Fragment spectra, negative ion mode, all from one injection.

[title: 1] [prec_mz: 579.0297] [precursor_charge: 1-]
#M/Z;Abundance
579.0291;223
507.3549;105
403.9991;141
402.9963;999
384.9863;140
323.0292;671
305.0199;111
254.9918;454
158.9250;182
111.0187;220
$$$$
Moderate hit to Uridine 5'-diphosphoglucuronic acid, O=C(O)C1OC(OP(=O)(O)OP(=O)(O)OCC2OC(n3ccc(=O)[nH]c3=O)C(O)C2O)C(O)C(O)C1O; C15H22N2O18P2 as [M-H]-. The formula is firmer than the structure. Belongs to Pyrimidine nucleotides. RT = 51 s Collision energy 24.

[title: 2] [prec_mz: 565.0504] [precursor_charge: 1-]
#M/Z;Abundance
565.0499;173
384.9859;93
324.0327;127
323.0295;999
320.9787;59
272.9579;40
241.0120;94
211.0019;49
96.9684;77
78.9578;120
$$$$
The precursor loses C6H12O6 (a hexose) to 384.9859. C15H24N2O17P2, seen as [M-H]-. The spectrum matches Uridine diphosphate glucose, O=c1ccn(C2OC(COP(=O)(O)OP(=O)(O)OC3OC(CO)C(O)C(O)C3O)C(O)C2O)c(=O)[nH]1 (MSI level 2). Regioisomers cannot be ruled out by MS2. RT = 52 s Collision energy 24.

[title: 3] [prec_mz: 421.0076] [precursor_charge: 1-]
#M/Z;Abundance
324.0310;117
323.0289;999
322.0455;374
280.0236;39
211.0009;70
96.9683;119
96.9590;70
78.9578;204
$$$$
The ion is C9H15N2O13P2-. This ion alone may not settle the call. RT = 58 s Collision energy 24.

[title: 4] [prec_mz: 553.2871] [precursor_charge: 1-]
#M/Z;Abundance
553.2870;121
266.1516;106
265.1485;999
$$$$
The ion is C24H50NaO8S2-. This ion alone may not settle the call. RT = 290 s Collision energy 24.

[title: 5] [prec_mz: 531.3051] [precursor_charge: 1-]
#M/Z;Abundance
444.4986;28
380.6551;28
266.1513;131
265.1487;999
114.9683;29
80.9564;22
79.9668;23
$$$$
The ion is C24H51O8S2-. Class: Organic sulfuric acids and derivatives. This ion alone may not settle the call. RT = 291 s Collision energy 24.

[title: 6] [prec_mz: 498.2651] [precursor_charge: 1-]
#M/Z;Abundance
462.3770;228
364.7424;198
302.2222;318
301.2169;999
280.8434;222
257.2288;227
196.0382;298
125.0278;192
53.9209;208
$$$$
Fragments: 257.2288 C19H29-, 196.0382 C5H11NO5P-. LPE 20:5, C25H42NO7P, [M-H]-; lysophosphatidylethanolamine by its class-specific fragments. Double-bond position and branching are not determined. RT = 376 s Collision energy 24.

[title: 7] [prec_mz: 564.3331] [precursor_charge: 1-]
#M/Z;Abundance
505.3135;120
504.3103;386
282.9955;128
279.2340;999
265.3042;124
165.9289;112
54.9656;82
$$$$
Main product ions: 504.3103 C25H47NO7P-, 279.2340 C18H31O2-. lysophosphatidylcholine; LPC 18:2; C26H50NO7P; [M+HCOO]-. RT = 417 s Collision energy 24.

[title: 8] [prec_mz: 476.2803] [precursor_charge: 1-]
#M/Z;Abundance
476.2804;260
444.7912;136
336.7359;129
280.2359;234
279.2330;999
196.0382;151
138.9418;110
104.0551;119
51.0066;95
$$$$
Fragment formulas: 279.2330 C18H31O2-, 196.0382 C5H11NO5P-. LPE 18:2, C23H44NO7P, [M-H]-; lysophosphatidylethanolamine by its class-specific fragments. RT = 427 s Collision energy 24.

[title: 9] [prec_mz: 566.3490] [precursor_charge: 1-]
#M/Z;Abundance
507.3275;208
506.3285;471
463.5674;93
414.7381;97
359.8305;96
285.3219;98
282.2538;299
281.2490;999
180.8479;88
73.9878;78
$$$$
Lipid: LPC 18:1 (C26H52NO7P, [M+HCOO]-). RT = 471 s Collision energy 24.

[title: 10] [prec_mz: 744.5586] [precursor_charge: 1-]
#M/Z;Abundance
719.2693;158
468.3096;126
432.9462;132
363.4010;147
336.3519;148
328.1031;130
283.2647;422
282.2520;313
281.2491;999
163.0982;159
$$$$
C41H79NO8P-; most likely C41H80NO8P as [M-H]-. No structure assigned. Class: Glycerophospholipids. RT = 479 s Collision energy 24.

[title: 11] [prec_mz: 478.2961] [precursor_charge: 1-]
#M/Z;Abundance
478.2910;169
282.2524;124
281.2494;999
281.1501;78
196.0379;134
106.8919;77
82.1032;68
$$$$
lysophosphatidylethanolamine; LPE 18:1; C23H46NO7P; [M-H]-. RT = 482 s Collision energy 24.

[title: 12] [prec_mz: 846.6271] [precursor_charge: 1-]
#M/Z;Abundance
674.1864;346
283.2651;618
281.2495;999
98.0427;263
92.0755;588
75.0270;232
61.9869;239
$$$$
The ion is C46H89NO10P-. Class: Glycerophospholipids. RT = 496 s Collision energy 24.

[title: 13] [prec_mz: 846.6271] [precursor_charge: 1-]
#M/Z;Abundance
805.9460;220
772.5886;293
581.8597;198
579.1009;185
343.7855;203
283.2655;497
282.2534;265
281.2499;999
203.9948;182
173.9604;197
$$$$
PC 18:0_18:1, C44H86NO8P, [M+CH3COO]-; phosphatidylcholine by its class-specific fragments. RT = 518 s Collision energy 24.

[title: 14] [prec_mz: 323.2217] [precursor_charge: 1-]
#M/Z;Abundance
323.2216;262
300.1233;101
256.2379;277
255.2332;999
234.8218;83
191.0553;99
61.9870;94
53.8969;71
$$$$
The ion is C17H32NaO4-. This ion alone may not settle the call. RT = 546 s Collision energy 24.

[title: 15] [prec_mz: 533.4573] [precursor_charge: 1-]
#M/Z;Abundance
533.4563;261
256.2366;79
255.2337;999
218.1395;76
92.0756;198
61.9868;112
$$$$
The ion is C32H62NaO4-. This ion alone may not settle the call. RT = 547 s Collision energy 24.

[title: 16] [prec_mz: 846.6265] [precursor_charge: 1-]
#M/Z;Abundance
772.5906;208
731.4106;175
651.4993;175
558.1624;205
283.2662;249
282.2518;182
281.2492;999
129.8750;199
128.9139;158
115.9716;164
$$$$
Head-group and chain ions give phosphatidylcholine: PC 18:0_18:1, C44H86NO8P, [M+CH3COO]-. RT = 551 s Collision energy 24.

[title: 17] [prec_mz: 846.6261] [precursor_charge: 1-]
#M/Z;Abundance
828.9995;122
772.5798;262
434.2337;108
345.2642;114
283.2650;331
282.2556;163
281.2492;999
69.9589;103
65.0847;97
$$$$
The ion is C46H89NO10P-. Class: Glycerophospholipids. RT = 585 s Collision energy 24.

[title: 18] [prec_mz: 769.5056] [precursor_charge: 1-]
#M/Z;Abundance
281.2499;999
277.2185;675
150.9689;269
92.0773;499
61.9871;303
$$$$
The ion is C42H74O10P-. Class: Glycerophospholipids. RT = 613 s Collision energy 24.

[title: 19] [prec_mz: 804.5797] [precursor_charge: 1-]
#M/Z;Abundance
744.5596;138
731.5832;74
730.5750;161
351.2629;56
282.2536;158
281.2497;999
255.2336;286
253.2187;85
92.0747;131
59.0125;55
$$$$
The ion is C43H83NO10P-. Class: Glycerophospholipids. RT = 614 s Collision energy 24.

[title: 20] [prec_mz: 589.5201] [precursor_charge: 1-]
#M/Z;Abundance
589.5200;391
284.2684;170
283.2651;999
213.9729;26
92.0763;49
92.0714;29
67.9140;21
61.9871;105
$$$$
The ion is C36H70NaO4-. This ion alone may not settle the call. RT = 620 s Collision energy 24.

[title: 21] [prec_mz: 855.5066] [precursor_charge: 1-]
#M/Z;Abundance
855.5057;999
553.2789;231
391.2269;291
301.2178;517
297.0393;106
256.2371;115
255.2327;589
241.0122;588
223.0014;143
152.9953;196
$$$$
Level 3: PI 16:0_20:5 | C45H77O13P | [M-H]-. RT = 621 s Collision energy 24.

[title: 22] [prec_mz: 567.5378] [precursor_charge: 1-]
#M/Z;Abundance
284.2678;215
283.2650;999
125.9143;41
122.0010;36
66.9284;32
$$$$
The ion is C36H71O4-. RT = 621 s Collision energy 24.

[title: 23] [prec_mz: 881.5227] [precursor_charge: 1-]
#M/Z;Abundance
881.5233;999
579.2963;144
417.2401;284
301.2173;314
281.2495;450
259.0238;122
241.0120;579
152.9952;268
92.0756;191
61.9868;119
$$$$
Fragments are those of a phosphatidylinositol. Mass fits PI 18:1_20:5, C47H79O13P, as [M-H]-. RT = 623 s Collision energy 24.

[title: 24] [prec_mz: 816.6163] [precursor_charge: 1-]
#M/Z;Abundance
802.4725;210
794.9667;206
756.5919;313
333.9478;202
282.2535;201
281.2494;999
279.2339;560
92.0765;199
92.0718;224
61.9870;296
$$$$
Main product ions: 756.5919 C43H83NO7P-, 281.2494 C18H33O2-, 279.2339 C18H31O2-, 92.0718 C3H10NO2-. The ion is C45H87NO9P-. Class: Glycerophospholipids. RT = 626 s Collision energy 24.

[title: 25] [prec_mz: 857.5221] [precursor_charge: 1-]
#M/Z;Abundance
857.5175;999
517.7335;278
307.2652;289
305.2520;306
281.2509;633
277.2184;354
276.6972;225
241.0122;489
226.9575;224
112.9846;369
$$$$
PI 18:1_18:3, C45H79O13P, [M-H]-; phosphatidylinositol by its class-specific fragments. Double-bond positions are not determined. RT = 629 s Collision energy 24.

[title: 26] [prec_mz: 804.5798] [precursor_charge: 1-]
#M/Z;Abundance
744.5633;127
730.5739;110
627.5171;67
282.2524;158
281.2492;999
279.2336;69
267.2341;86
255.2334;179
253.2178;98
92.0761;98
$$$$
Fragments: 281.2492 C18H33O2-, 255.2334 C16H31O2-. The ion is C43H83NO10P-. Class: Glycerophospholipids. RT = 634 s Collision energy 24.

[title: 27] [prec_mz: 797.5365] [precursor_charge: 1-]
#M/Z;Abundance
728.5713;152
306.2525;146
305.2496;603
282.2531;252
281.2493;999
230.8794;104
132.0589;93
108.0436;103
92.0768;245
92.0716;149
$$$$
C44H78O10P-; most likely C44H79O10P as [M-H]-. No structure assigned. Class: Glycerophospholipids. RT = 637 s Collision energy 24.

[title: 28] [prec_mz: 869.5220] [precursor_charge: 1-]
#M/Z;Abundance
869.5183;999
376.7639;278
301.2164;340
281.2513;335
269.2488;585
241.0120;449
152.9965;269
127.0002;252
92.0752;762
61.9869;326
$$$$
Level 3: PI 17:0_20:5 | C46H79O13P | [M-H]-. RT = 637 s Collision energy 24.

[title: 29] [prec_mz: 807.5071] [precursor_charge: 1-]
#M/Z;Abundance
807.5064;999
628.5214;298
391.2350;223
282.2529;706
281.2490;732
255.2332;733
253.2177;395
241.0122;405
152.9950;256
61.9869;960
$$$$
Fragment formulas: 281.2490 C18H33O2-, 255.2332 C16H31O2-. Lipid: PI 16:0_16:1 (C41H77O13P, [M-H]-). Double-bond positions are not determined. RT = 644 s Collision energy 24.

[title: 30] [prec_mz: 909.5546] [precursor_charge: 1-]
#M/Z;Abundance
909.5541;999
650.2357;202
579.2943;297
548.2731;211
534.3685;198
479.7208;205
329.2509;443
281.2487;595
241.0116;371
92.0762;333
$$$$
Lipid: PI 18:1_22:5 (C49H83O13P, [M-H]-). RT = 644 s Collision energy 24.

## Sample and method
Sample origin: Homo sapiens
MS platform: Thermo Q Exactive Orbitrap
Study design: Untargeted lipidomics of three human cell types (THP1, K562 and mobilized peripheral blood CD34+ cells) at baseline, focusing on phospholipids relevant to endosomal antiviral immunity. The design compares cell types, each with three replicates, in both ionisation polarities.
Preparation in this study: Cells extracted with cold methanol (2e6 cells/mL), 30 min at -20C, clarified by centrifugation. Reversed-phase UPLC HSS T3, Q Exactive Orbitrap, top10 DDA, positive and negative modes; LipidSearch.
Material: cultured cells
Genotype: IFITM3 overexpression
Strain: THP1
This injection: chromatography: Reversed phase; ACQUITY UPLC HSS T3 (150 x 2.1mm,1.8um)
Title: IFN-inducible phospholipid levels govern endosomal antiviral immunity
